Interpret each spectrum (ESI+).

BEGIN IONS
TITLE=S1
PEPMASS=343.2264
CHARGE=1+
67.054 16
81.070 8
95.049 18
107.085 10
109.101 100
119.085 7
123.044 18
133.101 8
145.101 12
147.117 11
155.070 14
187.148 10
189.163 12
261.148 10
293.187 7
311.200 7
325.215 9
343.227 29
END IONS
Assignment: Ion formula C22H31O3+; adduct and structure open. Likely class: Prenol lipids. Estimated probability 1.00. Retention 335 s.
Annotated peaks: 343.227 precursor | 325.215 C22H29O2+ (H2O lost) | 311.200 C21H27O2+ (CH4O lost) | 261.148 C16H21O3+ (C6H10 lost) | 189.163 C14H21+ (C8H10O3 lost) | 187.148 C14H19+ (C8H12O3 lost) | 155.070 C8H11O3+ (C14H20 lost) | 147.117 C11H15+ (C11H16O3 lost) | 145.101 C11H13+ (C11H18O3 lost) | 133.101 C10H13+ | 123.044 C7H7O2+ | 119.085 C9H11+ | 109.101 C8H13+ | 107.085 C8H11+ | 95.049 C6H7O+ | 81.070 C6H9+ | 67.054 C5H7+

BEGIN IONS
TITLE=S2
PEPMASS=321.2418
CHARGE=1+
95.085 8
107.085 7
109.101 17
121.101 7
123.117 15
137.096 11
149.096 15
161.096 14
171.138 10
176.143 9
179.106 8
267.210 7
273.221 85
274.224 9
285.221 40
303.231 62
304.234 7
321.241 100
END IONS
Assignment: Ion formula C20H33O3+; adduct and structure open. Estimated probability 1.00. Retention 322 s.
Annotated peaks: 321.241 precursor | 303.231 C20H31O2+ (H2O lost) | 285.221 C20H29O+ (2 H2O lost) | 273.221 C19H29O+ (CH4O2 lost) | 267.210 C20H27+ (3 H2O lost) | 179.106 C11H15O2+ (C9H18O lost) | 171.138 C10H19O2+ (C10H14O lost) | 161.096 C11H13O+ (C9H20O2 lost) | 149.096 C10H13O+ (C10H20O2 lost) | 137.096 C9H13O+ (C11H20O2 lost) | 123.117 C9H15+ (C11H18O3 lost) | 109.101 C8H13+ | 107.085 C8H11+ | 95.085 C7H11+

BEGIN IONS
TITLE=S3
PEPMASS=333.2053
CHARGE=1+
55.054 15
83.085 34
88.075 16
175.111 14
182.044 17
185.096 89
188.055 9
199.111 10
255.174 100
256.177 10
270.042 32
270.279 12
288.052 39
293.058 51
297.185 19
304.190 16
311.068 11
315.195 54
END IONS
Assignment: C20H29O4+; most likely C20H28O4 as [M+H]+. No structure assigned. Estimated probability 0.93. Retention 330 s.
Annotated peaks: 315.195 C20H27O3+ (H2O lost) | 297.185 C20H25O2+ (2 H2O lost) | 255.174 C18H23O+ (C2H6O3 lost) | 199.111 C14H15O+ (C6H14O3 lost) | 185.096 C13H13O+ (C7H16O3 lost) | 175.111 C12H15O+ (C8H14O3 lost) | 83.085 C6H11+ | 55.054 C4H7+

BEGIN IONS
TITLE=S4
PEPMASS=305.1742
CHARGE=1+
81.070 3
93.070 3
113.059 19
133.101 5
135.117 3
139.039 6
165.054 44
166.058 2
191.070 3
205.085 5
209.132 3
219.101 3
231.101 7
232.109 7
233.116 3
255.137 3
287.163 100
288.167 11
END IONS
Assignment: Ion formula C18H25O4+; adduct and structure open. Estimated probability 1.00. Retention 320 s.
Annotated peaks: 287.163 C18H23O3+ (H2O lost) | 231.101 C14H15O3+ (C4H10O lost) | 205.085 C12H13O3+ (C6H12O lost) | 165.054 C9H9O3+ (C9H16O lost) | 139.039 C7H7O3+ (C11H18O lost) | 133.101 C10H13+ (C8H12O4 lost) | 113.059 C6H9O2+ (C12H16O2 lost)

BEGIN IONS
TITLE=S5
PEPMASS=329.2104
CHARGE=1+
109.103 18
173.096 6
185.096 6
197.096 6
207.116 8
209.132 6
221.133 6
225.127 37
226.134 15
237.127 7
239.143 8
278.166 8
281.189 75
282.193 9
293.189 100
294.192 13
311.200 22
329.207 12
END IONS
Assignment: Ion formula C21H29O3+; adduct and structure open. Estimated probability 0.99. Retention 320 s.
Annotated peaks: 329.207 precursor | 311.200 C21H27O2+ (H2O lost) | 293.189 C21H25O+ (2 H2O lost) | 281.189 C20H25O+ (CH4O2 lost) | 239.143 C17H19O+ (C4H10O2 lost) | 226.134 C16H18O+• | 225.127 C16H17O+ (C5H12O2 lost) | 209.132 C16H17+ (C5H12O3 lost) | 197.096 C14H13O+ (C7H16O2 lost) | 185.096 C13H13O+ (C8H16O2 lost) | 173.096 C12H13O+ (C9H16O2 lost)

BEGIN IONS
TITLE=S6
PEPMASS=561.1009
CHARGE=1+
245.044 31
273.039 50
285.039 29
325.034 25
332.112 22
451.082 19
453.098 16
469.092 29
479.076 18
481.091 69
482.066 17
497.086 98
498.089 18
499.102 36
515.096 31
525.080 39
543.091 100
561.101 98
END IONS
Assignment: C29H21O12+; most likely C29H20O12 as [M+H]+. No structure assigned. Estimated probability 0.98. Retention 339 s.
Chance of each structure for C29H20O12 [M+H]+: Alternarlactone B, COc1cc(O)c2c(c1)C1=CC(=O)C3(O)Oc4c(O)cc5oc(=O)c6c(O)cc(OC)cc6c5c4C3C1(C)OC2=O (0.13) | Verrulactone E, COc1cc(O)c2c(c1)C1=CC(=O)C3(O)c4c(OC)cc(O)c5c(=O)oc6cc(O)c(O)c(c6c45)C3C1(C)OC2=O (0.10) | other (0.77)
Annotated peaks: 561.101 precursor | 543.091 C29H19O11+ (H2O lost) | 525.080 C29H17O10+ (2 H2O lost) | 515.096 C28H19O10+ (CH2O2 lost) | 499.102 C28H19O9+ (CH2O3 lost) | 497.086 C28H17O9+ (CH2O2 + H2O lost) | 481.091 C28H17O8+ (CH4O4 lost) | 479.076 C28H15O8+ (CH6O4 lost) | 469.092 C27H17O8+ (C2H4O4 lost) | 453.098 C27H17O7+ (C2H4O5 lost) | 451.082 C27H15O7+ (C2H6O5 lost) | 325.034 C17H9O7+ | 285.039 C15H9O6+ | 273.039 C14H9O6+ | 245.044 C13H9O5+

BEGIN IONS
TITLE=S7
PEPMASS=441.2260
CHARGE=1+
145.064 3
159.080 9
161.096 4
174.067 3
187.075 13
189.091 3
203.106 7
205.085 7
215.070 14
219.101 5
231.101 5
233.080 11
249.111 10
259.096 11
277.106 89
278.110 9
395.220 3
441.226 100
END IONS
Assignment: Ion formula C26H33O6+; adduct and structure open. Estimated probability 0.97. Retention 333 s.
Annotated peaks: 441.226 precursor | 277.106 C15H17O5+ (C11H16O lost) | 259.096 C15H15O4+ (C11H18O2 lost) | 249.111 C14H17O4+ (C12H16O2 lost) | 233.080 C13H13O4+ | 231.101 C14H15O3+ | 219.101 C13H15O3+ | 215.070 C13H11O3+ | 205.085 C12H13O3+ | 203.106 C13H15O2+ | 187.075 C12H11O2+ | 161.096 C11H13O+ | 159.080 C11H11O+

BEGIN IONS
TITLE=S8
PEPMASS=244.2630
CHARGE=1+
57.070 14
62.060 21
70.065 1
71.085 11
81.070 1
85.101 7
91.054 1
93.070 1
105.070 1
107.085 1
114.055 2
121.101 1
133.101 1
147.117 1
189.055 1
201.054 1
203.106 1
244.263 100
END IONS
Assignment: C15H34NO+; most likely C15H33NO as [M+H]+. No structure assigned. Estimated probability 0.96. Retention 326 s.
Chance of each structure for C15H33NO [M+H]+: 2-(tridecan-2-ylamino)ethanol, CCCCCCCCCCCC(C)NCCO (0.15) | other (0.85)
Annotated peaks: 244.263 precursor | 85.101 C6H13+ (C9H21NO lost) | 81.070 C6H9+ (C9H25NO lost) | 71.085 C5H11+ (C10H23NO lost) | 70.065 C4H8N+ (C11H26O lost) | 62.060 C2H8NO+ (C13H26 lost) | 57.070 C4H9+ (C11H25NO lost)

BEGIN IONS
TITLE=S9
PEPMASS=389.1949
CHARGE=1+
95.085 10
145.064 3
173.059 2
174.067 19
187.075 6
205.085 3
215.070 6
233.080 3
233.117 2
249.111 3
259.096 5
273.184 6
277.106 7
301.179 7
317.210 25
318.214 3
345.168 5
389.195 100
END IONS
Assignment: Ion formula C22H29O6+; adduct and structure open. Estimated probability 0.99. Retention 320 s.
Annotated peaks: 389.195 precursor | 345.168 C20H25O5+ (C2H4O lost) | 317.210 C20H29O3+ (C2O3 lost) | 301.179 C19H25O3+ (C3H4O3 lost) | 277.106 C15H17O5+ (C7H12O lost) | 273.184 C18H25O2+ (C4H4O4 lost) | 259.096 C15H15O4+ (C7H14O2 lost) | 249.111 C14H17O4+ (C8H12O2 lost) | 233.117 C14H17O3+ (C8H12O3 lost) | 233.080 C13H13O4+ (C9H16O2 lost) | 215.070 C13H11O3+ (C9H18O3 lost) | 205.085 C12H13O3+ (C10H16O3 lost) | 187.075 C12H11O2+ | 174.067 C11H10O2+• | 173.059 C11H9O2+ | 145.064 C10H9O+ | 95.085 C7H11+

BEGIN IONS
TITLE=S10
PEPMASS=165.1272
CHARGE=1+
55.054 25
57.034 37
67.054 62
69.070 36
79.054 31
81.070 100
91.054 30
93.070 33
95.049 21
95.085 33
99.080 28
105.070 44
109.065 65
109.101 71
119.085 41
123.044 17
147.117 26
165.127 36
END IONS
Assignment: Ion formula C11H17O+; adduct and structure open. Estimated probability 1.00. Retention 341 s.
Annotated peaks: 165.127 precursor | 147.117 C11H15+ (H2O lost) | 119.085 C9H11+ (C2H6O lost) | 109.101 C8H13+ (C3H4O lost) | 109.065 C7H9O+ (C4H8 lost) | 105.070 C8H9+ (C3H8O lost) | 99.080 C6H11O+ (C5H6 lost) | 95.085 C7H11+ (C4H6O lost) | 95.049 C6H7O+ (C5H10 lost) | 93.070 C7H9+ (C4H8O lost) | 91.054 C7H7+ (C4H10O lost) | 81.070 C6H9+ (C5H8O lost) | 79.054 C6H7+ (C5H10O lost) | 69.070 C5H9+ (C6H8O lost) | 67.054 C5H7+ (C6H10O lost) | 57.034 C3H5O+ (C8H12 lost) | 55.054 C4H7+ (C7H10O lost)

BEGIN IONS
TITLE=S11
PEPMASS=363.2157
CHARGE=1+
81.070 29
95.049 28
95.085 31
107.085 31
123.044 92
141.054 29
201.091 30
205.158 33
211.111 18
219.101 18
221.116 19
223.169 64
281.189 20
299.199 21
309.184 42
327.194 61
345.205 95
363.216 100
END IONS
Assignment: Ion formula C21H31O5+; adduct and structure open. Likely class: Prenol lipids. Estimated probability 1.00. Retention 323 s.
Annotated peaks: 363.216 precursor | 345.205 C21H29O4+ (H2O lost) | 327.194 C21H27O3+ (2 H2O lost) | 309.184 C21H25O2+ (3 H2O lost) | 299.199 C20H27O2+ (CH2O2 + H2O lost) | 281.189 C20H25O+ (CH6O4 lost) | 223.169 C14H23O2+ (C7H8O3 lost) | 221.116 C13H17O3+ (C8H14O2 lost) | 219.101 C13H15O3+ (C8H16O2 lost) | 205.158 C14H21O+ (C7H10O4 lost) | 201.091 C13H13O2+ (C8H18O3 lost) | 141.054 C7H9O3+ | 123.044 C7H7O2+ | 107.085 C8H11+ | 95.085 C7H11+ | 95.049 C6H7O+ | 81.070 C6H9+

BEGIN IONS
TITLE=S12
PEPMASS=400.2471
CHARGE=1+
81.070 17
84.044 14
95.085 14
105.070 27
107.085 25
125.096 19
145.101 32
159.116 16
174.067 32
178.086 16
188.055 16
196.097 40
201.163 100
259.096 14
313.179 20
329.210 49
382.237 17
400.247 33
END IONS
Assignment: Level 3: C24H33NO4 | [M+H]+ | Altersetin or isomer | CC=CC=CC1C=CC2CC(C)CCC2C1(C)C(O)=C1C(=O)C(C(C)O)N=C1O The spectrum does not separate it from CC=CC=CC1C=CC2CC(C)CCC2C1(C)C(=O)c1c(O)[nH]c(C(C)O)c1O. Compound class: Organoheterocyclic compounds / Pyrrolines. Retention 323 s.
Annotated peaks: 400.247 precursor | 382.237 C24H32NO3+ (H2O lost) | 201.163 C15H21+ (C9H13NO4 lost) | 196.097 C10H14NO3+ | 178.086 C10H12NO2+ | 159.116 C12H15+ | 145.101 C11H13+ | 107.085 C8H11+ | 105.070 C8H9+ | 95.085 C7H11+ | 84.044 C4H6NO+ | 81.070 C6H9+

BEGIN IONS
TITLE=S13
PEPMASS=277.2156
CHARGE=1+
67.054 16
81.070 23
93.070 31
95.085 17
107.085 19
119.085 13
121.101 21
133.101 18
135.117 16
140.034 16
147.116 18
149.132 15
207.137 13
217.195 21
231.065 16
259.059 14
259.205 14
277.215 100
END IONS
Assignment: The ion is best explained as C18H29O2+. Retention 324 s.
Annotated peaks: 277.215 precursor | 259.205 C18H27O+ (H2O lost) | 217.195 C16H25+ (C2H4O2 lost) | 207.137 C13H19O2+ (C5H10 lost) | 149.132 C11H17+ (C7H12O2 lost) | 147.116 C11H15+ (C7H14O2 lost) | 135.117 C10H15+ (C8H14O2 lost) | 133.101 C10H13+ (C8H16O2 lost) | 119.085 C9H11+ (C9H18O2 lost) | 107.085 C8H11+ (C10H18O2 lost) | 95.085 C7H11+ (C11H18O2 lost) | 93.070 C7H9+ (C11H20O2 lost) | 81.070 C6H9+ (C12H20O2 lost) | 67.054 C5H7+

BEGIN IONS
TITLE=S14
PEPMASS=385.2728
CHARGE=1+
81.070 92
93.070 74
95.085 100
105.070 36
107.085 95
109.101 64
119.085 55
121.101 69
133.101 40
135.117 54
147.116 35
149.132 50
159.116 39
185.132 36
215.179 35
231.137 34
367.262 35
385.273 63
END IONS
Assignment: Ion formula C25H37O3+; adduct and structure open. Likely class: Prenol lipids. Estimated probability 1.00. Retention 333 s.
Annotated peaks: 385.273 precursor | 367.262 C25H35O2+ (H2O lost) | 231.137 C15H19O2+ (C10H18O lost) | 215.179 C16H23+ (C9H14O3 lost) | 185.132 C14H17+ | 159.116 C12H15+ | 149.132 C11H17+ | 147.116 C11H15+ | 135.117 C10H15+ | 133.101 C10H13+ | 119.085 C9H11+ | 109.101 C8H13+ | 107.085 C8H11+ | 105.070 C8H9+ | 95.085 C7H11+ | 93.070 C7H9+ | 81.070 C6H9+

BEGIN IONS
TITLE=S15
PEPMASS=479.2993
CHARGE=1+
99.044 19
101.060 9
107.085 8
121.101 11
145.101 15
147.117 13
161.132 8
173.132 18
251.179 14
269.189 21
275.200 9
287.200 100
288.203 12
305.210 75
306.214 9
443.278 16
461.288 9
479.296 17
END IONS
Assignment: Ion formula C27H43O7+; adduct and structure open. Likely class: Steroids and steroid derivatives. Estimated probability 1.00. Retention 322 s.
Annotated peaks: 479.296 precursor | 461.288 C27H41O6+ (H2O lost) | 443.278 C27H39O5+ (2 H2O lost) | 305.210 C19H29O3+ (C8H14O4 lost) | 287.200 C19H27O2+ (C8H16O5 lost) | 275.200 C18H27O2+ | 269.189 C19H25O+ | 251.179 C19H23+ | 173.132 C13H17+ | 161.132 C12H17+ | 147.117 C11H15+ | 145.101 C11H13+ | 107.085 C8H11+ | 101.060 C5H9O2+ | 99.044 C5H7O2+

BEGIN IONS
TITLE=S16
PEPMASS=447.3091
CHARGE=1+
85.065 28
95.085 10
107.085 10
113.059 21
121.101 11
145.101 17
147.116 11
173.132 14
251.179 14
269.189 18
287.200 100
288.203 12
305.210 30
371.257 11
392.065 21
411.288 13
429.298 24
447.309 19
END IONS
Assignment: Ion formula C27H43O5+; adduct and structure open. Estimated probability 1.00. Retention 327 s.
Annotated peaks: 447.309 precursor | 429.298 C27H41O4+ (H2O lost) | 411.288 C27H39O3+ (2 H2O lost) | 371.257 C24H35O3+ (C3H8O2 lost) | 305.210 C19H29O3+ (C8H14O2 lost) | 287.200 C19H27O2+ (C8H16O3 lost) | 269.189 C19H25O+ (C8H18O4 lost) | 173.132 C13H17+ | 147.116 C11H15+ | 145.101 C11H13+ | 113.059 C6H9O2+ | 107.085 C8H11+ | 95.085 C7H11+ | 85.065 C5H9O+

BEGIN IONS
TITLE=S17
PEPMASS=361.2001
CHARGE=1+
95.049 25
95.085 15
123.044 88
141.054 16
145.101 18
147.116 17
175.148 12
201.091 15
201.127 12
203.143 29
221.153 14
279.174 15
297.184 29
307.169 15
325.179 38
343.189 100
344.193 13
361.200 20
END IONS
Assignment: Ion formula C21H29O5+; adduct and structure open. Likely class: Prenol lipids. Estimated probability 1.00. Retention 319 s.
Annotated peaks: 361.200 precursor | 343.189 C21H27O4+ (H2O lost) | 325.179 C21H25O3+ (2 H2O lost) | 307.169 C21H23O2+ (3 H2O lost) | 297.184 C20H25O2+ (CH2O2 + H2O lost) | 279.174 C20H23O+ (CH6O4 lost) | 221.153 C14H21O2+ (C7H8O3 lost) | 203.143 C14H19O+ (C7H10O4 lost) | 201.127 C14H17O+ (C7H12O4 lost) | 201.091 C13H13O2+ (C8H16O3 lost) | 175.148 C13H19+ (C8H10O5 lost) | 147.116 C11H15+ | 145.101 C11H13+ | 141.054 C7H9O3+ | 123.044 C7H7O2+ | 95.085 C7H11+ | 95.049 C6H7O+

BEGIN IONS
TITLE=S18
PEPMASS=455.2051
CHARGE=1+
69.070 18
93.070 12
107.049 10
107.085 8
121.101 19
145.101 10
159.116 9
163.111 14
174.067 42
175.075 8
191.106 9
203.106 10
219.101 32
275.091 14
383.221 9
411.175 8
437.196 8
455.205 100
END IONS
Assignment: Ion formula probably C26H31O7+. Estimated probability 0.79. Retention 321 s.
Annotated peaks: 455.205 precursor | 437.196 C26H29O6+ (H2O lost) | 383.221 C24H31O4+ (C2O3 lost) | 275.091 C15H15O5+ (C11H16O2 lost) | 219.101 C13H15O3+ | 203.106 C13H15O2+ | 191.106 C12H15O2+ | 175.075 C11H11O2+ | 174.067 C11H10O2+• | 163.111 C11H15O+ | 159.116 C12H15+ | 145.101 C11H13+ | 107.085 C8H11+ | 107.049 C7H7O+ | 93.070 C7H9+ | 69.070 C5H9+

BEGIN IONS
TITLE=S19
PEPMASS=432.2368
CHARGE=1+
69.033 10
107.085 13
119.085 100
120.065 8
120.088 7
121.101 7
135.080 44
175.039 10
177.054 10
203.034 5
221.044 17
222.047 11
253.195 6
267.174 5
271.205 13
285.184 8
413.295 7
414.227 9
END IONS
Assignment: Ion formula probably C24H34NO6+. Estimated probability 0.82. Retention 333 s.
Annotated peaks: 414.227 C24H32NO5+ (H2O lost) | 285.184 C19H25O2+ (C5H9NO4 lost) | 271.205 C19H27O+ (C5H7NO5 lost) | 267.174 C19H23O+ (C5H11NO5 lost) | 253.195 C19H25+ (C5H9NO6 lost) | 221.044 C11H9O5+ | 203.034 C11H7O4+ | 177.054 C10H9O3+ | 175.039 C10H7O3+ | 135.080 C9H11O+ | 120.065 C4H10NO3+ | 119.085 C9H11+ | 107.085 C8H11+ | 69.033 C4H5O+

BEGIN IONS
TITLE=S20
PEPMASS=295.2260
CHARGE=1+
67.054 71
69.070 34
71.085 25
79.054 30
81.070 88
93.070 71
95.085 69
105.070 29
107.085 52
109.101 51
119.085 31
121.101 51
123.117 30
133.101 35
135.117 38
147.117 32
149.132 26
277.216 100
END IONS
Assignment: Ion formula C18H31O3+; adduct and structure open. Estimated probability 1.00. Retention 325 s.
Annotated peaks: 277.216 C18H29O2+ (H2O lost) | 149.132 C11H17+ (C7H14O3 lost) | 147.117 C11H15+ (C7H16O3 lost) | 135.117 C10H15+ (C8H16O3 lost) | 133.101 C10H13+ (C8H18O3 lost) | 123.117 C9H15+ (C9H16O3 lost) | 119.085 C9H11+ (C9H20O3 lost) | 109.101 C8H13+ (C10H18O3 lost) | 107.085 C8H11+ (C10H20O3 lost) | 105.070 C8H9+ (C10H22O3 lost) | 95.085 C7H11+ | 93.070 C7H9+ | 81.070 C6H9+ | 79.054 C6H7+ | 71.085 C5H11+ | 69.070 C5H9+ | 67.054 C5H7+

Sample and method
Organism or sample type: Alternaria
Instrument: Q Exactive
Study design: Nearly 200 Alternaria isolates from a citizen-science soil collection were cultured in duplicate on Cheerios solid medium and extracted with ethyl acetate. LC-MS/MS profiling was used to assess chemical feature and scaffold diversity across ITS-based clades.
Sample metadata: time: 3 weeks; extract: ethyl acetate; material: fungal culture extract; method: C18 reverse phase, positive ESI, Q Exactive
Study: Chemical and Genetic Fungal Diversity
Tags: LCMS, ALTERNARIA
